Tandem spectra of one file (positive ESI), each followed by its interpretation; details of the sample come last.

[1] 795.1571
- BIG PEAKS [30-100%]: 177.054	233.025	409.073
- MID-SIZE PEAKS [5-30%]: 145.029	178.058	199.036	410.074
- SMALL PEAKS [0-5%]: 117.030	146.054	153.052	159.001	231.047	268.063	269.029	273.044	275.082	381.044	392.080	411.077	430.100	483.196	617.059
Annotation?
Ion formula C32H36NaO22+; adduct and structure open. (p = 0.97). It comes off at 1.5 min.
Fragment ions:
145.029 C9H5O2+
177.054 C10H9O3+
199.036 C10H8NaO3+
233.025 C6H10NaO8+

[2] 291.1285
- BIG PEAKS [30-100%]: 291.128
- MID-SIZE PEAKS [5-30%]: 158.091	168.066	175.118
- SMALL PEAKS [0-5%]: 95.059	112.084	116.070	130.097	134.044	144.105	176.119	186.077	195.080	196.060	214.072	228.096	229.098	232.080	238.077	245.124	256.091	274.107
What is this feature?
C10H19N4O6+; most likely C10H18N4O6 as [M+H]+. No structure assigned. Likely class: Carboxylic acids and derivatives. (p = 0.98). It comes off at 0.3 min.
Ranked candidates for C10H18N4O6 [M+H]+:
N=C(N)NCCCC(NC(=O)CC(O)C(=O)O)C(=O)O, p=8%
N2-(3-Carboxy-2-hydroxy-1-oxopropyl)arginine, N=C(N)NCCCC(NC(=O)C(O)CC(=O)O)C(=O)O, p=7%
not listed, p=85%
Fragment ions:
95.059 C5H7N2+
116.070 C5H10NO2+
130.097 C5H12N3O+
134.044 C4H8NO4+
158.091 C6H12N3O2+
168.066 C8H10NO3+
175.118 C6H15N4O2+
196.060 C9H10NO4+
214.072 C9H12NO5+
228.096 C9H14N3O4+
232.080 C9H14NO6+
245.124 C9H17N4O4+
256.091 C10H14N3O5+
291.128 C10H19N4O6+ precursor

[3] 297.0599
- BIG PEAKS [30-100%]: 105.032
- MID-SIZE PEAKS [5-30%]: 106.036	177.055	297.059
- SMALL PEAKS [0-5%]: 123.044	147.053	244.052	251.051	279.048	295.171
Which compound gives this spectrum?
Ion formula C13H13O8+; adduct and structure open. Another ion of the same compound would help confirm this. (p = 0.94). It comes off at 1.4 min.
Fragment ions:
105.032 C7H5O+
177.055 C10H9O3+
297.059 C13H13O8+ precursor

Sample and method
Sample origin: Citrus sinensis
MS platform: maXis 4G
Study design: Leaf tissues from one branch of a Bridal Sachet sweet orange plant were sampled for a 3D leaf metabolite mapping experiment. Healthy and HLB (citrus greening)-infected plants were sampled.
Material: leaf
Extract: ethanol (100%)
Title: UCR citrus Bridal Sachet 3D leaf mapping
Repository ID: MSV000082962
